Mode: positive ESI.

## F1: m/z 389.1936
m/z:389.193, int:100, ion:C20H30NaO6+ precursor;
m/z:329.172, int:52, ion:C18H26NaO4+;
m/z:277.216, int:8, ion:C18H29O2+;
m/z:137.060, int:8, ion:C8H9O2+;
m/z:295.227, int:7;
m/z:330.176, int:7;
m/z:81.071, int:3;
m/z:119.086, int:3, ion:C9H11+;
m/z:107.087, int:3;
m/z:95.087, int:3;
m/z:109.101, int:3, ion:C8H13+;
m/z:349.172, int:3;
m/z:357.170, int:3;
m/z:371.230, int:3;
m/z:93.071, int:3;
m/z:173.118, int:3;
m/z:133.101, int:2;
m/z:109.065, int:2, ion:C7H9O+
ID: Ion C20H30NaO6+, likely [M+Na]+ of C20H30O6; structure open. tR 5.1 min.

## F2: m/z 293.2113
m/z:275.201, int:100, ion:C18H27O2+;
m/z:293.211, int:89, ion:C18H29O3+ precursor;
m/z:107.086, int:46, ion:C8H11+;
m/z:149.096, int:32, ion:C10H13O+;
m/z:81.070, int:30, ion:C6H9+;
m/z:93.070, int:29, ion:C7H9+;
m/z:133.101, int:25;
m/z:105.070, int:25, ion:C8H9+;
m/z:79.054, int:23, ion:C6H7+;
m/z:95.086, int:22, ion:C7H11+;
m/z:119.086, int:21, ion:C9H11+;
m/z:125.096, int:21, ion:C8H13O+;
m/z:147.117, int:21;
m/z:145.101, int:20, ion:C11H13+;
m/z:67.054, int:19, ion:C5H7+;
m/z:83.086, int:19, ion:C6H11+;
m/z:121.101, int:19;
m/z:97.101, int:18, ion:C7H13+
ID: Composition C18H29O3+; not identified further. Class: Fatty Acyls. tR 5.2 min.

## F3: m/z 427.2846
m/z:409.274, int:100, ion:C27H37O3+;
m/z:427.284, int:86, ion:C27H39O4+ precursor;
m/z:267.174, int:67, ion:C19H23O+;
m/z:260.064, int:41;
m/z:85.065, int:38, ion:C5H9O+;
m/z:259.060, int:31;
m/z:391.263, int:29, ion:C27H35O2+;
m/z:113.060, int:26, ion:C6H9O2+;
m/z:410.276, int:22;
m/z:297.221, int:17, ion:C21H29O+;
m/z:285.185, int:17, ion:C19H25O2+;
m/z:249.164, int:16, ion:C19H21+;
m/z:229.159, int:16, ion:C16H21O+;
m/z:95.086, int:15, ion:C7H11+;
m/z:123.080, int:15, ion:C8H11O+;
m/z:367.263, int:14, ion:C25H35O2+;
m/z:81.070, int:14, ion:C6H9+;
m/z:168.102, int:14
ID: Composition C27H39O4+; not identified further. Class: Steroids and steroid derivatives. tR 5.2 min.

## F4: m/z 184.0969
m/z:184.097, int:100, ion:C9H14NO3+ precursor;
m/z:139.075, int:37, ion:C8H11O2+;
m/z:125.060, int:26, ion:C7H9O2+;
m/z:167.070, int:23, ion:C9H11O3+;
m/z:166.086, int:10, ion:C9H12NO2+;
m/z:157.086, int:5, ion:C8H13O3+;
m/z:142.050, int:5, ion:C6H8NO3+;
m/z:97.065, int:4, ion:C6H9O+;
m/z:142.086, int:3, ion:C7H12NO2+;
m/z:121.065, int:3, ion:C8H9O+;
m/z:72.081, int:3, ion:C4H10N+;
m/z:111.081, int:2, ion:C7H11O+;
m/z:124.076, int:2, ion:C7H10NO+;
m/z:81.070, int:2, ion:C6H9+;
m/z:93.070, int:2, ion:C7H9+;
m/z:83.049, int:2, ion:C5H7O+;
m/z:143.086, int:2;
m/z:140.079, int:2
ID: Ion C9H14NO3+, likely [M+H]+ of C9H13NO3; structure open. tR 5.2 min.
Ranked candidates for C9H13NO3 [M+H]+: 3-Aipta, CC(=O)C1=C(O)C(C(C)C)NC1=O 0.15; none of these 0.85

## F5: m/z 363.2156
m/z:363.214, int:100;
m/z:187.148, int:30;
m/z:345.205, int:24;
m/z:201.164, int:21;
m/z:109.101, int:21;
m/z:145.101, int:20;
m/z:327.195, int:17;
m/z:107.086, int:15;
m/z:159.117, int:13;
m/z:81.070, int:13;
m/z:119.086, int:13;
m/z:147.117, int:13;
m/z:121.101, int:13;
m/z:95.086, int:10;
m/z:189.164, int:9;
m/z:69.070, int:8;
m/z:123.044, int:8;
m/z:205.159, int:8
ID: No confident match or formula. tR 5.2 min.

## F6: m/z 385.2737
m/z:367.263, int:100, ion:C25H35O2+;
m/z:161.132, int:41, ion:C12H17+;
m/z:339.268, int:32, ion:C24H35O+;
m/z:385.273, int:30, ion:C25H37O3+ precursor;
m/z:189.127, int:29, ion:C13H17O+;
m/z:135.117, int:22;
m/z:368.267, int:18;
m/z:95.086, int:18, ion:C7H11+;
m/z:147.117, int:17;
m/z:81.070, int:17, ion:C6H9+;
m/z:107.086, int:15, ion:C8H11+;
m/z:209.165, int:14;
m/z:105.070, int:14, ion:C8H9+;
m/z:121.101, int:13;
m/z:133.101, int:12;
m/z:237.161, int:12;
m/z:175.148, int:12, ion:C13H19+;
m/z:119.086, int:12, ion:C9H11+
ID: Composition C25H37O3+; not identified further. Class: Steroids and steroid derivatives. tR 5.2 min.

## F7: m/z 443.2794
m/z:407.258, int:100, ion:C27H35O3+;
m/z:425.268, int:50, ion:C27H37O4+;
m/z:443.279, int:45, ion:C27H39O5+ precursor;
m/z:311.201, int:27, ion:C21H27O2+;
m/z:408.262, int:16;
m/z:389.247, int:15, ion:C27H33O2+;
m/z:283.170, int:12, ion:C19H23O2+;
m/z:289.180, int:12, ion:C18H25O3+;
m/z:426.274, int:9;
m/z:217.159, int:7, ion:C15H21O+;
m/z:121.065, int:7, ion:C8H9O+;
m/z:123.080, int:6, ion:C8H11O+;
m/z:339.195, int:6, ion:C22H27O3+;
m/z:135.080, int:5, ion:C9H11O+;
m/z:173.096, int:5, ion:C12H13O+;
m/z:259.060, int:5, ion:C14H11O5+;
m/z:227.143, int:5, ion:C16H19O+;
m/z:113.061, int:5
ID: Composition C27H39O5+; not identified further. tR 5.2 min.

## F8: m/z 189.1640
m/z:189.164, int:100, ion:C14H21+ precursor;
m/z:133.101, int:41;
m/z:119.086, int:26, ion:C9H11+;
m/z:95.086, int:26, ion:C7H11+;
m/z:147.117, int:25;
m/z:81.070, int:23, ion:C6H9+;
m/z:97.101, int:23, ion:C7H13+;
m/z:125.096, int:21;
m/z:107.086, int:20, ion:C8H11+;
m/z:161.132, int:18, ion:C12H17+;
m/z:105.070, int:17, ion:C8H9+;
m/z:109.101, int:10, ion:C8H13+;
m/z:83.086, int:9, ion:C6H11+;
m/z:55.055, int:7, ion:C4H7+;
m/z:93.070, int:7, ion:C7H9+;
m/z:121.101, int:5;
m/z:91.054, int:4, ion:C7H7+;
m/z:149.023, int:4
ID: Composition C14H21+; not identified further. tR 5.3 min.

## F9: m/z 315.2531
m/z:95.086, int:100, ion:C7H11+;
m/z:113.096, int:48, ion:C7H13O+;
m/z:81.070, int:39, ion:C6H9+;
m/z:109.101, int:30, ion:C8H13+;
m/z:279.232, int:27, ion:C18H31O2+;
m/z:67.054, int:26, ion:C5H7+;
m/z:123.117, int:17, ion:C9H15+;
m/z:69.070, int:9, ion:C5H9+;
m/z:278.220, int:9;
m/z:121.101, int:8;
m/z:135.117, int:8;
m/z:107.086, int:7, ion:C8H11+;
m/z:296.231, int:7;
m/z:137.132, int:7, ion:C10H17+;
m/z:83.086, int:7, ion:C6H11+;
m/z:93.070, int:6, ion:C7H9+;
m/z:133.101, int:6;
m/z:149.133, int:6, ion:C11H17+
ID: Ion C18H35O4+, likely [M+H]+ of C18H34O4; structure open. tR 5.3 min.

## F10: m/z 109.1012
m/z:109.101, int:100, ion:C8H13+ precursor;
m/z:67.054, int:83, ion:C5H7+;
m/z:81.070, int:25, ion:C6H9+;
m/z:87.004, int:5;
m/z:55.055, int:5, ion:C4H7+;
m/z:107.086, int:3;
m/z:68.058, int:3;
m/z:69.070, int:3;
m/z:79.054, int:3
ID: Composition C8H13+; not identified further. tR 5.3 min.

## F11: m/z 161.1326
m/z:161.132, int:100, ion:C12H17+ precursor;
m/z:119.086, int:53, ion:C9H11+;
m/z:133.101, int:25;
m/z:105.070, int:21, ion:C8H9+;
m/z:120.089, int:4;
m/z:81.070, int:3, ion:C6H9+;
m/z:91.054, int:3, ion:C7H7+;
m/z:55.055, int:3, ion:C4H7+;
m/z:69.070, int:3, ion:C5H9+;
m/z:93.070, int:2, ion:C7H9+;
m/z:134.105, int:2;
m/z:121.101, int:2;
m/z:106.073, int:1;
m/z:159.117, int:1;
m/z:146.109, int:1
ID: Composition C12H17+; not identified further. tR 5.3 min.

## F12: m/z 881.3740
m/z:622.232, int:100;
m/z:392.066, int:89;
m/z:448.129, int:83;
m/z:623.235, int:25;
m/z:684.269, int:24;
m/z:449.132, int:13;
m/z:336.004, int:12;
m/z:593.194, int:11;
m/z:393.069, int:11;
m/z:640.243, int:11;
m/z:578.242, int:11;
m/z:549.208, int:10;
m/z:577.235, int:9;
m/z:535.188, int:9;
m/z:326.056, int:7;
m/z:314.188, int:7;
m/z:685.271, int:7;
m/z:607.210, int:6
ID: Not annotated. tR 5.3 min.

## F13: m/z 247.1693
m/z:247.169, int:100, ion:C16H23O2+ precursor;
m/z:187.148, int:56, ion:C14H19+;
m/z:159.117, int:30, ion:C12H15+;
m/z:145.101, int:27, ion:C11H13+;
m/z:205.122, int:12, ion:C13H17O2+;
m/z:177.091, int:11, ion:C11H13O2+;
m/z:201.164, int:11, ion:C15H21+;
m/z:191.107, int:10, ion:C12H15O2+;
m/z:95.086, int:8, ion:C7H11+;
m/z:69.070, int:7, ion:C5H9+;
m/z:109.101, int:7, ion:C8H13+;
m/z:163.075, int:6, ion:C10H11O2+;
m/z:188.152, int:4;
m/z:131.085, int:4, ion:C10H11+;
m/z:119.086, int:3, ion:C9H11+;
m/z:139.075, int:3, ion:C8H11O2+;
m/z:133.101, int:3;
m/z:107.086, int:2, ion:C8H11+
ID: Composition C16H23O2+; not identified further. tR 5.3 min.

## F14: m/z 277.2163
m/z:277.216, int:100, ion:C18H29O2+ precursor;
m/z:135.117, int:40;
m/z:107.086, int:27, ion:C8H11+;
m/z:121.101, int:26;
m/z:93.070, int:23, ion:C7H9+;
m/z:81.070, int:21, ion:C6H9+;
m/z:149.133, int:20, ion:C11H17+;
m/z:95.086, int:18, ion:C7H11+;
m/z:259.206, int:14, ion:C18H27O+;
m/z:67.054, int:14, ion:C5H7+;
m/z:109.101, int:13, ion:C8H13+;
m/z:79.054, int:12, ion:C6H7+;
m/z:133.101, int:8;
m/z:147.117, int:8;
m/z:119.086, int:7, ion:C9H11+;
m/z:105.070, int:6, ion:C8H9+;
m/z:69.070, int:5, ion:C5H9+;
m/z:83.086, int:5, ion:C6H11+
ID: Composition C18H29O2+; not identified further. tR 5.3 min.

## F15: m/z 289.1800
m/z:289.180, int:100, ion:C18H25O3+ precursor;
m/z:159.080, int:26, ion:C11H11O+;
m/z:271.169, int:20, ion:C18H23O2+;
m/z:57.034, int:12, ion:C3H5O+;
m/z:233.154, int:12, ion:C15H21O2+;
m/z:106.086, int:8;
m/z:135.080, int:7, ion:C9H11O+;
m/z:119.086, int:6, ion:C9H11+;
m/z:253.159, int:5, ion:C18H21O+;
m/z:147.080, int:5, ion:C10H11O+;
m/z:215.143, int:4, ion:C15H19O+;
m/z:67.054, int:4, ion:C5H7+;
m/z:79.054, int:4, ion:C6H7+;
m/z:97.101, int:4, ion:C7H13+;
m/z:107.049, int:4, ion:C7H7O+;
m/z:121.065, int:4, ion:C8H9O+;
m/z:107.085, int:3, ion:C8H11+;
m/z:55.055, int:3, ion:C4H7+
ID: Composition C18H25O3+; not identified further. Possibly formed in the source. tR 5.3 min.

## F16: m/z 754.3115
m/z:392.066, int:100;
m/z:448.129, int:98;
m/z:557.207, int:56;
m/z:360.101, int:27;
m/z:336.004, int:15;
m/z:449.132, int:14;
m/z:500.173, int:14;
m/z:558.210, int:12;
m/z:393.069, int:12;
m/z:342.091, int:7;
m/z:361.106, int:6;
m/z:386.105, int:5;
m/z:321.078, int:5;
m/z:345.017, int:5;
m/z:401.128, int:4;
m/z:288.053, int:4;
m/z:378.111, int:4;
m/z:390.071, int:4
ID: Unassigned. tR 5.4 min.

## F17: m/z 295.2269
m/z:277.216, int:100, ion:C18H29O2+;
m/z:67.054, int:62, ion:C5H7+;
m/z:109.101, int:53, ion:C8H13+;
m/z:107.086, int:44, ion:C8H11+;
m/z:135.117, int:43;
m/z:81.070, int:40, ion:C6H9+;
m/z:121.101, int:33;
m/z:95.086, int:32, ion:C7H11+;
m/z:93.070, int:29, ion:C7H9+;
m/z:125.096, int:24, ion:C8H13O+;
m/z:259.206, int:24, ion:C18H27O+;
m/z:69.070, int:23, ion:C5H9+;
m/z:149.133, int:22, ion:C11H17+;
m/z:97.101, int:21, ion:C7H13+;
m/z:295.227, int:19, ion:C18H31O3+ precursor;
m/z:79.054, int:19, ion:C6H7+;
m/z:83.086, int:18, ion:C6H11+;
m/z:147.117, int:17
ID: Composition C18H31O3+; not identified further. tR 5.4 min.

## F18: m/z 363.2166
m/z:363.217, int:100, ion:C21H31O5+ precursor;
m/z:345.206, int:87, ion:C21H29O4+;
m/z:123.044, int:78, ion:C7H7O2+;
m/z:223.169, int:54, ion:C14H23O2+;
m/z:327.196, int:53, ion:C21H27O3+;
m/z:309.185, int:32, ion:C21H25O2+;
m/z:205.159, int:27, ion:C14H21O+;
m/z:201.091, int:26, ion:C13H13O2+;
m/z:95.086, int:26, ion:C7H11+;
m/z:141.055, int:24, ion:C7H9O3+;
m/z:81.070, int:24, ion:C6H9+;
m/z:107.086, int:23, ion:C8H11+;
m/z:95.049, int:21, ion:C6H7O+;
m/z:299.201, int:19, ion:C20H27O2+;
m/z:221.117, int:17, ion:C13H17O3+;
m/z:281.190, int:17, ion:C20H25O+;
m/z:211.112, int:15;
m/z:346.209, int:15
ID: Ion C21H31O5+, likely [M+H]+ of C21H30O5; structure open. Class: Prenol lipids. tR 5.4 min.
Ranked candidates for C21H30O5 [M+H]+: Tricycloalternarene K, CC(CCCC(C)C1=CCC2(C)OC3=C(CC12)C(=O)CCC3O)C(=O)O 0.08; CC(CCCC(C)C1=CCC2(C)OC3=C(CC12)C(=O)C(O)CC3)C(=O)O 0.04; CC(C=O)=CCCC(C)C1=CCC(C)(O)C1CC1=C(O)CCC(O)C1=O 0.03; none of these 0.85

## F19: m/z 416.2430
m/z:271.206, int:100, ion:C19H27O+;
m/z:120.066, int:83, ion:C4H10NO3+;
m/z:135.044, int:44, ion:C8H7O2+;
m/z:102.055, int:44, ion:C4H8NO2+;
m/z:398.233, int:38, ion:C24H32NO4+;
m/z:213.164, int:38, ion:C16H21+;
m/z:251.180, int:35, ion:C19H23+;
m/z:74.060, int:35, ion:C3H8NO+;
m/z:188.056, int:35, ion:C7H10NO5+;
m/z:416.245, int:33, ion:C24H34NO5+ precursor;
m/z:253.195, int:26, ion:C19H25+;
m/z:269.190, int:25, ion:C19H25O+;
m/z:229.195, int:24, ion:C17H25+;
m/z:197.133, int:24, ion:C15H17+;
m/z:279.174, int:22, ion:C20H23O+;
m/z:297.185, int:22, ion:C20H25O2+;
m/z:152.034, int:21, ion:C7H6NO3+;
m/z:159.117, int:20, ion:C12H15+
ID: Composition C24H34NO5+; not identified further. tR 5.4 min.

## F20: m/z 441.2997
m/z:173.096, int:100, ion:C12H13O+;
m/z:137.133, int:99, ion:C10H17+;
m/z:81.070, int:91, ion:C6H9+;
m/z:405.240, int:66;
m/z:95.086, int:56, ion:C7H11+;
m/z:441.302, int:46, ion:C28H41O4+ precursor;
m/z:423.251, int:39;
m/z:107.086, int:38, ion:C8H11+;
m/z:109.101, int:31, ion:C8H13+;
m/z:165.164, int:31, ion:C12H21+;
m/z:121.101, int:31;
m/z:83.086, int:28, ion:C6H11+;
m/z:181.159, int:28, ion:C12H21O+;
m/z:163.148, int:27, ion:C12H19+;
m/z:423.292, int:26;
m/z:93.070, int:23, ion:C7H9+;
m/z:199.112, int:22, ion:C14H15O+;
m/z:123.117, int:21, ion:C9H15+
ID: Best ion formula, uncertain: C28H41O4+. tR 5.4 min.

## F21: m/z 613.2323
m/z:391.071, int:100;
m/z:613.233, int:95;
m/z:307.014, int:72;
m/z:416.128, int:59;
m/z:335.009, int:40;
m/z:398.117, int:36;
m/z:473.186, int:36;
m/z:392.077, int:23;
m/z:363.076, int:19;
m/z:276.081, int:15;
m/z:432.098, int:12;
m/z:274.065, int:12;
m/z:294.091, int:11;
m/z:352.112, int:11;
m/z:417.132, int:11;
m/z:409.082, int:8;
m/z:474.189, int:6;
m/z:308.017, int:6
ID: Unassigned. tR 5.4 min.

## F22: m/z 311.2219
m/z:275.201, int:100, ion:C18H27O2+;
m/z:293.213, int:54;
m/z:125.096, int:38, ion:C8H13O+;
m/z:81.070, int:38, ion:C6H9+;
m/z:107.086, int:33, ion:C8H11+;
m/z:95.086, int:31, ion:C7H11+;
m/z:97.101, int:26, ion:C7H13+;
m/z:121.101, int:26;
m/z:189.112, int:26, ion:C9H17O4+;
m/z:93.070, int:25, ion:C7H9+;
m/z:67.054, int:24, ion:C5H7+;
m/z:85.065, int:23, ion:C5H9O+;
m/z:83.086, int:23, ion:C6H11+;
m/z:147.117, int:19;
m/z:57.070, int:19, ion:C4H9+;
m/z:149.096, int:19, ion:C10H13O+;
m/z:109.101, int:18, ion:C8H13+;
m/z:133.101, int:17
ID: Composition C18H31O4+; not identified further. Class: Fatty Acyls. tR 5.4 min.

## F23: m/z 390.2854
m/z:173.117, int:100, ion:C9H17O3+;
m/z:105.034, int:39, ion:C7H5O+;
m/z:149.023, int:29, ion:C8H5O3+;
m/z:155.107, int:28, ion:C9H15O2+;
m/z:109.101, int:28, ion:C8H13+;
m/z:277.216, int:16, ion:C18H29O2+;
m/z:67.054, int:13, ion:C5H7+;
m/z:295.227, int:11, ion:C18H31O3+;
m/z:81.070, int:10, ion:C6H9+;
m/z:349.169, int:10;
m/z:331.189, int:8;
m/z:95.086, int:8, ion:C7H11+;
m/z:174.121, int:7;
m/z:195.138, int:7, ion:C12H19O2+;
m/z:107.086, int:6, ion:C8H11+;
m/z:71.086, int:6, ion:C5H11+;
m/z:350.056, int:6;
m/z:119.086, int:5, ion:C9H11+
ID: Ion C20H40NO6+, likely [M+NH4]+ of C20H36O6; structure open. tR 5.4 min.

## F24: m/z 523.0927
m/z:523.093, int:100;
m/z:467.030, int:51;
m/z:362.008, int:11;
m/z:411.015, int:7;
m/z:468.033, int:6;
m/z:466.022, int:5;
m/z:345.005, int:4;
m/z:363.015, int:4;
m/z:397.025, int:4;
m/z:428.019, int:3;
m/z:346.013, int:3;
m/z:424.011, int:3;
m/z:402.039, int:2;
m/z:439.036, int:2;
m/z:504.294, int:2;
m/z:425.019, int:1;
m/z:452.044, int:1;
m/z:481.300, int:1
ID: No annotation. tR 5.4 min.

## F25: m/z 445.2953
m/z:409.274, int:100, ion:C27H37O3+;
m/z:445.297, int:50, ion:C27H41O5+ precursor;
m/z:427.284, int:43, ion:C27H39O4+;
m/z:285.185, int:35, ion:C19H25O2+;
m/z:313.216, int:23, ion:C21H29O2+;
m/z:410.277, int:19;
m/z:215.143, int:17, ion:C15H19O+;
m/z:391.263, int:14, ion:C27H35O2+;
m/z:373.212, int:11;
m/z:413.243, int:11;
m/z:390.071, int:11;
m/z:267.174, int:9, ion:C19H23O+;
m/z:428.288, int:8;
m/z:341.211, int:8, ion:C22H29O3+;
m/z:426.272, int:7;
m/z:260.064, int:7;
m/z:369.245, int:7;
m/z:121.065, int:6, ion:C8H9O+
ID: Composition C27H41O5+; not identified further. tR 5.4 min.

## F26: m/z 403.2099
m/z:403.208, int:100, ion:C21H32NaO6+ precursor;
m/z:385.198, int:54, ion:C21H30NaO5+;
m/z:385.248, int:32;
m/z:367.188, int:11;
m/z:386.201, int:8;
m/z:386.251, int:5;
m/z:357.204, int:4, ion:C20H30NaO4+;
m/z:81.070, int:3, ion:C6H9+;
m/z:146.060, int:3;
m/z:277.216, int:2, ion:C18H29O2+;
m/z:95.086, int:2, ion:C7H11+;
m/z:107.086, int:2, ion:C8H11+;
m/z:357.253, int:2;
m/z:109.101, int:2;
m/z:93.070, int:2;
m/z:126.022, int:2;
m/z:368.189, int:2;
m/z:147.117, int:2
ID: Ion C21H32NaO6+, likely [M+Na]+ of C21H32O6; structure open. tR 5.4 min.

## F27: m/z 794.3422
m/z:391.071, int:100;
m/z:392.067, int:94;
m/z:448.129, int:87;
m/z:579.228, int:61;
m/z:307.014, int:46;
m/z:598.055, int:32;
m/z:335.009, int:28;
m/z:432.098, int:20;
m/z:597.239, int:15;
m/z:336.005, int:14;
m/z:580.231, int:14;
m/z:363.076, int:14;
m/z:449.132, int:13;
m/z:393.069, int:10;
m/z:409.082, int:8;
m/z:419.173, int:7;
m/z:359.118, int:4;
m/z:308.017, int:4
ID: No annotation. tR 5.4 min.

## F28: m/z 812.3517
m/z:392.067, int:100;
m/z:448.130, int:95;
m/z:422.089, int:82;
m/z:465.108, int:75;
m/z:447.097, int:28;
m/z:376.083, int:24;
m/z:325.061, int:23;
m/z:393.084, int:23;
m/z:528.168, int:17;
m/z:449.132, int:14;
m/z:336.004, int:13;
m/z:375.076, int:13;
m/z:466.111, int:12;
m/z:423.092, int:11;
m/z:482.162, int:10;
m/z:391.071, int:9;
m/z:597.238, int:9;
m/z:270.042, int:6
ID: Unassigned. tR 5.4 min.

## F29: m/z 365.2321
m/z:197.081, int:100, ion:C10H13O4+;
m/z:179.070, int:28, ion:C10H11O3+;
m/z:137.060, int:11, ion:C8H9O2+;
m/z:151.075, int:9, ion:C9H11O2+;
m/z:215.091, int:9, ion:C10H15O5+;
m/z:177.091, int:9, ion:C11H13O2+;
m/z:141.055, int:8, ion:C7H9O3+;
m/z:149.133, int:7, ion:C11H17+;
m/z:198.084, int:6;
m/z:223.096, int:6, ion:C12H15O4+;
m/z:123.044, int:5, ion:C7H7O2+;
m/z:95.049, int:4, ion:C6H7O+;
m/z:107.086, int:4;
m/z:93.070, int:3;
m/z:69.070, int:3;
m/z:109.101, int:3;
m/z:109.065, int:3;
m/z:329.211, int:3
ID: Ion C21H33O5+, likely [M+H]+ of C21H32O5; structure open. tR 5.4 min.
Ranked candidates for C21H32O5 [M+H]+: CC(C)=CCCC(C)=CC1CC(C)(O)C(CC2=C(O)CCC(O)C2=O)O1 0.22; none of these 0.78

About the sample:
Source: Alternaria
Mass spectrometer: Q Exactive
Preparation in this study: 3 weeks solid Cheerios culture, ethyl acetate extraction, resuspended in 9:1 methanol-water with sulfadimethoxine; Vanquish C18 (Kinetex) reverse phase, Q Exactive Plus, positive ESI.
Time: 3 weeks
Material: fungal culture extract
Extract: ethyl acetate
Method: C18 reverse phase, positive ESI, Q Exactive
Dataset: Chemical and Genetic Fungal Diversity
Accession: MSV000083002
